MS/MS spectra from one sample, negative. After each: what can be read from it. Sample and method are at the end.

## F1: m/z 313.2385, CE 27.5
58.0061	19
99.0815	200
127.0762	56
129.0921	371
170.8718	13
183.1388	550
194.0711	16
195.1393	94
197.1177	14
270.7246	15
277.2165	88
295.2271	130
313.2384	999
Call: C18H34O4, seen as [M-H]-: FA 18:1;O2. Class: fatty acid. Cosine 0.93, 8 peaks.
Peak assignments: 313.2384 C18H33O4- precursor; 195.1393 C12H19O2- loss of C6H14O2; 183.1388 C11H19O2- loss of C7H14O2; 129.0921 C7H13O2- loss of C11H20O2; 127.0762 C7H11O2- loss of C11H22O2; 99.0815 C6H11O-

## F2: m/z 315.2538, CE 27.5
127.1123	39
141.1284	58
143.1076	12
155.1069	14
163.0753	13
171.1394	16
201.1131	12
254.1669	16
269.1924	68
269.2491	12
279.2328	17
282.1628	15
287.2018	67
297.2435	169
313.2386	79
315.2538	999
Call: Composition C18H35O4-; not identified further. Likely class: Fatty Acyls.
Peak assignments: 315.2538 C18H35O4- precursor; 297.2435 C18H33O3- loss of H2O; 279.2328 C18H31O2- loss of 2 H2O; 269.2491 C17H33O2- loss of CH2O2; 201.1131 C10H17O4- loss of C8H18; 171.1394 C10H19O2- loss of C8H16O2; 143.1076 C8H15O2- loss of C10H20O2; 141.1284 C9H17O- loss of C9H18O3; 127.1123 C8H15O- loss of C10H20O3

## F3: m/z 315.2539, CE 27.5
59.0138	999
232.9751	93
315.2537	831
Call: Composition C18H35O4-; not identified further.
Peak assignments: 315.2537 C18H35O4- precursor; 59.0138 C2H3O2-

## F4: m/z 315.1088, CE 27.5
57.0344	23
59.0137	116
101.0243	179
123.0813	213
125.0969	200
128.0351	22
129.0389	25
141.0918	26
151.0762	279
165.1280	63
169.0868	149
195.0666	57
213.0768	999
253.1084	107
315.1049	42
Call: C14H19O8-; most likely C14H20O8 as [M-H]-. No structure assigned.
Peak assignments: 253.1084 C13H17O5- loss of CH2O3; 213.0768 C10H13O5- loss of C4H6O3; 195.0666 C10H11O4- loss of C4H8O4; 169.0868 C9H13O3- loss of C5H6O5; 165.1280 C11H17O- loss of C3H2O7; 151.0762 C9H11O2- loss of C5H8O6; 125.0969 C8H13O- loss of C6H6O7; 123.0813 C8H11O- loss of C6H8O7; 101.0243 C4H5O3-; 59.0137 C2H3O2-

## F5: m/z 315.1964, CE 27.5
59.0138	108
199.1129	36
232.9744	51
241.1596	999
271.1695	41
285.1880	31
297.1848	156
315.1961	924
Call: Composition C20H27O3-; not identified further.
Peak assignments: 315.1961 C20H27O3- precursor; 241.1596 C17H21O- loss of C3H6O2; 59.0138 C2H3O2-

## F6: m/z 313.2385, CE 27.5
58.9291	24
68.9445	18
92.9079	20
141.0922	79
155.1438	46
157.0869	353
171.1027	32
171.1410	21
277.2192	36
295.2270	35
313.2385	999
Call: Composition C18H33O4-; not identified further.
Peak assignments: 313.2385 C18H33O4- precursor; 171.1027 C9H15O3- loss of C9H18O; 157.0869 C8H13O3- loss of C10H20O; 155.1438 C10H19O- loss of C8H14O3; 141.0922 C8H13O2- loss of C10H20O2

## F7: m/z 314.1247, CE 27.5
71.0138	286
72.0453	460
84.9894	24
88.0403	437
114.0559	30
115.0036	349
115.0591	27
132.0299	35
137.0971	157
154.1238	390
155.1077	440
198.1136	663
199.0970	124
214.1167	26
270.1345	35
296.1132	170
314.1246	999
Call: C14H20NO7-; most likely C14H21NO7 as [M-H]-. No structure assigned. Likely class: Carboxylic acids and derivatives.
Peak assignments: 314.1246 C14H20NO7- precursor; 270.1345 C13H20NO5- loss of CO2; 199.0970 C10H15O4- loss of C4H5NO3; 198.1136 C10H16NO3- loss of C4H4O4; 155.1077 C9H15O2- loss of C5H5NO5; 154.1238 C9H16NO- loss of C5H4O6; 137.0971 C9H13O- loss of C5H7NO6; 132.0299 C4H6NO4- loss of C10H14O3; 115.0036 C4H3O4- loss of C10H17NO3; 114.0559 C5H8NO2-; 88.0403 C3H6NO2-; 72.0453 C3H6NO-; 71.0138 C3H3O2-

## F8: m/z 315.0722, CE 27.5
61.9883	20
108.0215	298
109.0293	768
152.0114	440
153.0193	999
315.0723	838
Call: C13H15O9-; most likely C13H16O9 as [M-H]-. No structure assigned. Likely class: Organooxygen compounds.
Peak assignments: 315.0723 C13H15O9- precursor; 153.0193 C7H5O4- loss of C6H10O5; 152.0114 C7H4O4-•; 109.0293 C6H5O2-; 108.0215 C6H4O2-•
Ranked candidates for C13H16O9 [M-H]-: gentisic acid 5-O-beta-glucoside, O=C(O)c1cc(OC2OC(CO)C(O)C(O)C2O)ccc1O: 0.15; Protocatechuic acid 4-O-beta-glucoside, O=C(O)c1ccc(OC2OC(CO)C(O)C(O)C2O)c(O)c1: 0.04; 2,3-dihydroxybenzoic acid 3-O-glucoside, O=C(O)c1cccc(OC2OC(CO)C(O)C(O)C2O)c1O: 0.03; 2,5-dihydroxybenzoic acid 2-O-glucoside, O=C(O)c1cc(O)ccc1OC1OC(CO)C(O)C(O)C1O: 0.03; other: 0.75

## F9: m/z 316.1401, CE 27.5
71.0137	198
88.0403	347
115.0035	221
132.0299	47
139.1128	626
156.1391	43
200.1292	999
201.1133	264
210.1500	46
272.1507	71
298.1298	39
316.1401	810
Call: Composition C14H22NO7-; not identified further. Likely class: Carboxylic acids and derivatives.
Peak assignments: 316.1401 C14H22NO7- precursor; 272.1507 C13H22NO5- loss of CO2; 210.1500 C12H20NO2- loss of C2H2O5; 201.1133 C10H17O4- loss of C4H5NO3; 200.1292 C10H18NO3- loss of C4H4O4; 156.1391 C9H18NO- loss of C5H4O6; 139.1128 C9H15O- loss of C5H7NO6; 132.0299 C4H6NO4- loss of C10H16O3; 115.0035 C4H3O4-; 88.0403 C3H6NO2-; 71.0137 C3H3O2-

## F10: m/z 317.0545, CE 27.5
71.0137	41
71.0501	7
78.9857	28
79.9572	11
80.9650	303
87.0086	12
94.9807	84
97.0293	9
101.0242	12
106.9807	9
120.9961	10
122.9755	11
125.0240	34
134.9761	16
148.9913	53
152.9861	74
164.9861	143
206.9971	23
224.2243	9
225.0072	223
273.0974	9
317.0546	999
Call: C9H17O10S-; most likely C9H18O10S as [M-H]-. No structure assigned.
Peak assignments: 317.0546 C9H17O10S- precursor; 225.0072 C6H9O7S- loss of C3H8O3; 206.9971 C6H7O6S- loss of C3H10O4; 164.9861 C4H5O5S- loss of C5H12O5; 152.9861 C3H5O5S- loss of C6H12O5; 148.9913 C4H5O4S- loss of C5H12O6; 134.9761 C3H3O4S- loss of C6H14O6; 125.0240 C6H5O3- loss of C3H12O7S; 94.9807 CH3O3S-; 80.9650 HO3S-; 78.9857 CH3O2S-; 71.0137 C3H3O2-
Ranked candidates for C9H18O10S [M-H]-: O=S(=O)(O)CC1OC(OCC(O)CO)C(O)C(O)C1O: 0.44; O=S(=O)(O)CC1OC(OC(CO)CO)C(O)C(O)C1O: 0.19; other: 0.37

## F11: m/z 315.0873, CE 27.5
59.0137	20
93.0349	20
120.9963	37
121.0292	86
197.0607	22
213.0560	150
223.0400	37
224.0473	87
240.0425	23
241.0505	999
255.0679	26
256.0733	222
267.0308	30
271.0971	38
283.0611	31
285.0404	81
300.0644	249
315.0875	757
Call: Composition C17H15O6-; not identified further.
Peak assignments: 315.0875 C17H15O6- precursor; 300.0644 C16H12O6-•; 285.0404 C15H9O6- loss of C2H6; 241.0505 C14H9O4- loss of C3H6O2; 213.0560 C13H9O3- loss of C4H6O3; 121.0292 C7H5O2- loss of C10H10O4

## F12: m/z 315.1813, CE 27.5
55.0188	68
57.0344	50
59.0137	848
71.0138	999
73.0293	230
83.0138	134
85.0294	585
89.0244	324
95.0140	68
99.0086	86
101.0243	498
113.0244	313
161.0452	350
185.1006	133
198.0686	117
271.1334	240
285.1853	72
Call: C16H27O6-; most likely C16H28O6 as [M-H]-. No structure assigned. Likely class: Prenol lipids.
Peak assignments: 161.0452 C6H9O5- loss of C10H18O; 113.0244 C5H5O3-; 101.0243 C4H5O3-; 99.0086 C4H3O3-; 95.0140 C5H3O2-; 89.0244 C3H5O3-; 85.0294 C4H5O2-; 83.0138 C4H3O2-; 73.0293 C3H5O2-; 71.0138 C3H3O2-; 59.0137 C2H3O2-; 57.0344 C3H5O-; 55.0188 C3H3O-
Ranked candidates for C16H28O6 [M-H]-: CC1=CCC(C(C)(C)OC2OC(CO)C(O)C(O)C2O)CC1: 0.05; CC1(C)C2CCC1(C)C(OC1OC(CO)C(O)C(O)C1O)C2: 0.04; Perilloside C, C=C(C)C1CCC(COC2OC(CO)C(O)C(O)C2O)CC1: 0.04; Geranyl beta-D-glucopyranoside, CC(C)=CCCC(C)=CCOC1OC(CO)C(O)C(O)C1O: 0.04; other: 0.83

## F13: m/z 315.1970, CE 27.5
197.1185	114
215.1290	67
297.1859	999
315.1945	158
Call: Composition C20H27O3-; not identified further.
Peak assignments: 315.1945 C20H27O3- precursor; 297.1859 C20H25O2- loss of H2O; 197.1185 C11H17O3- loss of C9H10

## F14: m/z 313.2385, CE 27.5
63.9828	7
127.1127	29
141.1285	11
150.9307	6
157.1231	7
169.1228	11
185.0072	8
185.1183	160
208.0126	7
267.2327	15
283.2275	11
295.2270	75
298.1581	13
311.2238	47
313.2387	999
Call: Composition C18H33O4-; not identified further.
Peak assignments: 313.2387 C18H33O4- precursor; 283.2275 C17H31O3- loss of CH2O; 267.2327 C17H31O2- loss of CH2O2; 185.1183 C10H17O3- loss of C8H16O; 169.1228 C10H17O2- loss of C8H16O2; 157.1231 C9H17O2- loss of C9H16O2; 141.1285 C9H17O- loss of C9H16O3; 127.1127 C8H15O- loss of C10H18O3

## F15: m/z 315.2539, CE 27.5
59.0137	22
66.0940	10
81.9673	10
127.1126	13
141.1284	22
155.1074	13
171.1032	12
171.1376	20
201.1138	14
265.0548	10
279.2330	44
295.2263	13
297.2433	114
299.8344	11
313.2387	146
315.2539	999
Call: Level 3: C18H36O4 | [M-H]- | 9,10-Dihydroxystearic acid or isomer | CCCCCCCCC(O)C(O)CCCCCCCC(=O)O In shorthand, FA 18:0;O2. Branching and double-bond position are not determined by this spectrum. Class: Lipids and lipid-like molecules / Fatty Acyls. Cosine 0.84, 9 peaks.
Peak assignments: 315.2539 C18H35O4- precursor; 297.2433 C18H33O3- loss of H2O; 279.2330 C18H31O2- loss of 2 H2O; 201.1138 C10H17O4- loss of C8H18; 171.1032 C9H15O3- loss of C9H20O; 155.1074 C9H15O2- loss of C9H20O2; 141.1284 C9H17O- loss of C9H18O3; 127.1126 C8H15O- loss of C10H20O3

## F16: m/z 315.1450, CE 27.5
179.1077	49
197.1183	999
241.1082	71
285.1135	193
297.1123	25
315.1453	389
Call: C15H23O7-; most likely C15H24O7 as [M-H]-. No structure assigned.
Peak assignments: 315.1453 C15H23O7- precursor; 241.1082 C12H17O5- loss of C3H6O2; 197.1183 C11H17O3- loss of C4H6O4; 179.1077 C11H15O2- loss of C4H8O5

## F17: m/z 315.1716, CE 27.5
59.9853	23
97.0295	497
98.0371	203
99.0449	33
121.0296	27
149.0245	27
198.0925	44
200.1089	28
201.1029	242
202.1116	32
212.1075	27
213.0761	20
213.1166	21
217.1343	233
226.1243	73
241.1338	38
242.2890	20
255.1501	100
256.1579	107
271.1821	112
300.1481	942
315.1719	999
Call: Composition C18H23N2O3-; not identified further.
Peak assignments: 315.1719 C18H23N2O3- precursor; 300.1481 C17H20N2O3-•; 271.1821 C17H23N2O- loss of CO2; 256.1579 C16H20N2O-•; 255.1501 C16H19N2O- loss of C2H4O2; 226.1243 C15H16NO- loss of C3H7NO2; 217.1343 C13H17N2O- loss of C5H6O2; 201.1029 C12H13N2O- loss of C6H10O2; 198.0925 C13H12NO- loss of C5H11NO2; 97.0295 C5H5O2-

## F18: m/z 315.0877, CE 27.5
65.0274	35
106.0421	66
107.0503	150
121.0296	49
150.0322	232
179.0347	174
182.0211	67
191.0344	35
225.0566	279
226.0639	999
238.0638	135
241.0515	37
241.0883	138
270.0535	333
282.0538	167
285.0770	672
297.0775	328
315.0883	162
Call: Composition C17H15O6-; not identified further. Likely class: 2-arylbenzofuran flavonoids.
Peak assignments: 315.0883 C17H15O6- precursor; 297.0775 C17H13O5- loss of H2O; 285.0770 C16H13O5- loss of CH2O; 282.0538 C16H10O5-•; 270.0535 C15H10O5-•; 241.0883 C15H13O3- loss of C2H2O3; 238.0638 C15H10O3-•; 226.0639 C14H10O3-•; 225.0566 C14H9O3- loss of C3H6O3; 179.0347 C9H7O4- loss of C8H8O2; 150.0322 C8H6O3-•; 121.0296 C7H5O2- loss of C10H10O4; 107.0503 C7H7O-

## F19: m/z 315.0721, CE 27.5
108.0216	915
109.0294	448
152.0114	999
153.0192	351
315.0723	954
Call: C13H15O9-; most likely C13H16O9 as [M-H]-. No structure assigned. Likely class: Organooxygen compounds.
Peak assignments: 315.0723 C13H15O9- precursor; 153.0192 C7H5O4- loss of C6H10O5; 152.0114 C7H4O4-•; 109.0294 C6H5O2-; 108.0216 C6H4O2-•
Ranked candidates for C13H16O9 [M-H]-: gentisic acid 5-O-beta-glucoside, O=C(O)c1cc(OC2OC(CO)C(O)C(O)C2O)ccc1O: 0.15; Protocatechuic acid 4-O-beta-glucoside, O=C(O)c1ccc(OC2OC(CO)C(O)C(O)C2O)c(O)c1: 0.04; 2,3-dihydroxybenzoic acid 3-O-glucoside, O=C(O)c1cccc(OC2OC(CO)C(O)C(O)C2O)c1O: 0.03; 2,5-dihydroxybenzoic acid 2-O-glucoside, O=C(O)c1cc(O)ccc1OC1OC(CO)C(O)C(O)C1O: 0.03; other: 0.75

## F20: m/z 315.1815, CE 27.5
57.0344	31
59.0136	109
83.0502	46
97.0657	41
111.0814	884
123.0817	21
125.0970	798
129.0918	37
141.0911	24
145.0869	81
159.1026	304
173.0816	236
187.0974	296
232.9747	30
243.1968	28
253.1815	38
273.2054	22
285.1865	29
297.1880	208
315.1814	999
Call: C16H27O6-; most likely C16H28O6 as [M-H]-. No structure assigned. Likely class: Fatty Acyls.
Peak assignments: 315.1814 C16H27O6- precursor; 253.1815 C15H25O3- loss of CH2O3; 187.0974 C9H15O4- loss of C7H12O2; 173.0816 C8H13O4- loss of C8H14O2; 159.1026 C8H15O3- loss of C8H12O3; 145.0869 C7H13O3- loss of C9H14O3; 129.0918 C7H13O2- loss of C9H14O4; 125.0970 C8H13O- loss of C8H14O5; 111.0814 C7H11O-; 97.0657 C6H9O-; 83.0502 C5H7O-; 59.0136 C2H3O2-
Ranked candidates for C16H28O6 [M-H]-: O=C(O)CCCCCC1COOC2(CCCCCC2)OOC1: 0.07; O=C(O)CCCCCCCC(=O)OCCCCCCC(=O)O (in silico): 0.05; other: 0.88

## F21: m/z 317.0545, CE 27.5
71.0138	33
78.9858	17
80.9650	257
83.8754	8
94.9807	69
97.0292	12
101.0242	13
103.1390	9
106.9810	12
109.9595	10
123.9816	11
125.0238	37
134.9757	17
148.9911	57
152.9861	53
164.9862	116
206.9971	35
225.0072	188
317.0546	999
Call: C9H17O10S-; most likely C9H18O10S as [M-H]-. No structure assigned.
Peak assignments: 317.0546 C9H17O10S- precursor; 225.0072 C6H9O7S- loss of C3H8O3; 206.9971 C6H7O6S- loss of C3H10O4; 164.9862 C4H5O5S- loss of C5H12O5; 152.9861 C3H5O5S- loss of C6H12O5; 148.9911 C4H5O4S- loss of C5H12O6; 134.9757 C3H3O4S- loss of C6H14O6; 125.0238 C6H5O3- loss of C3H12O7S; 106.9810 C2H3O3S-; 101.0242 C4H5O3-; 97.0292 C5H5O2-; 94.9807 CH3O3S-; 80.9650 HO3S-; 78.9858 CH3O2S-; 71.0138 C3H3O2-
Ranked candidates for C9H18O10S [M-H]-: O=S(=O)(O)CC1OC(OCC(O)CO)C(O)C(O)C1O: 0.44; O=S(=O)(O)CC1OC(OC(CO)CO)C(O)C(O)C1O: 0.19; other: 0.37

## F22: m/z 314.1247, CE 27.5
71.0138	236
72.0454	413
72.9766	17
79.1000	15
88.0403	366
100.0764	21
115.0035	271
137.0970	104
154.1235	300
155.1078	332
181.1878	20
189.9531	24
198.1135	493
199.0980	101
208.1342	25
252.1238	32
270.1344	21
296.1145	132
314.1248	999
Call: C14H20NO7-; most likely C14H21NO7 as [M-H]-. No structure assigned. Likely class: Carboxylic acids and derivatives.
Peak assignments: 314.1248 C14H20NO7- precursor; 296.1145 C14H18NO6- loss of H2O; 270.1344 C13H20NO5- loss of CO2; 252.1238 C13H18NO4- loss of CH2O3; 208.1342 C12H18NO2- loss of C2H2O5; 199.0980 C10H15O4- loss of C4H5NO3; 198.1135 C10H16NO3- loss of C4H4O4; 155.1078 C9H15O2- loss of C5H5NO5; 154.1235 C9H16NO- loss of C5H4O6; 137.0970 C9H13O- loss of C5H7NO6; 115.0035 C4H3O4- loss of C10H17NO3; 100.0764 C5H10NO-; 88.0403 C3H6NO2-; 72.0454 C3H6NO-; 71.0138 C3H3O2-

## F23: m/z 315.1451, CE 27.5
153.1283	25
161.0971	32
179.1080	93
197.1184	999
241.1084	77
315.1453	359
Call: C15H23O7-; most likely C15H24O7 as [M-H]-. No structure assigned.
Peak assignments: 315.1453 C15H23O7- precursor; 241.1084 C12H17O5- loss of C3H6O2; 197.1184 C11H17O3- loss of C4H6O4; 179.1080 C11H15O2- loss of C4H8O5

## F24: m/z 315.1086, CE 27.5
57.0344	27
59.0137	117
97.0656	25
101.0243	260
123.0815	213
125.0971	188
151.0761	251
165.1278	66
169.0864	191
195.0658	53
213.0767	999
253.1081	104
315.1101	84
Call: Composition C14H19O8-; not identified further.
Peak assignments: 315.1101 C14H19O8- precursor; 253.1081 C13H17O5- loss of CH2O3; 213.0767 C10H13O5- loss of C4H6O3; 195.0658 C10H11O4- loss of C4H8O4; 169.0864 C9H13O3- loss of C5H6O5; 165.1278 C11H17O- loss of C3H2O7; 151.0761 C9H11O2- loss of C5H8O6; 125.0971 C8H13O- loss of C6H6O7; 123.0815 C8H11O- loss of C6H8O7; 101.0243 C4H5O3-; 59.0137 C2H3O2-

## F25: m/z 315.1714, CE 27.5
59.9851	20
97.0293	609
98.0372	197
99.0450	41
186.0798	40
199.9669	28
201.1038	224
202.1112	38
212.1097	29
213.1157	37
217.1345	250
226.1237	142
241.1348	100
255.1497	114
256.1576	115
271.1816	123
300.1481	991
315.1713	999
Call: Composition C18H23N2O3-; not identified further.
Peak assignments: 315.1713 C18H23N2O3- precursor; 300.1481 C17H20N2O3-•; 271.1816 C17H23N2O- loss of CO2; 241.1348 C15H17N2O- loss of C3H6O2; 226.1237 C15H16NO- loss of C3H7NO2; 217.1345 C13H17N2O- loss of C5H6O2; 201.1038 C12H13N2O- loss of C6H10O2; 99.0450 C5H7O2-; 97.0293 C5H5O2-

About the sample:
Species named by the depositors: Selaginella moellendorffii
Instrument: Q Exactive
Project: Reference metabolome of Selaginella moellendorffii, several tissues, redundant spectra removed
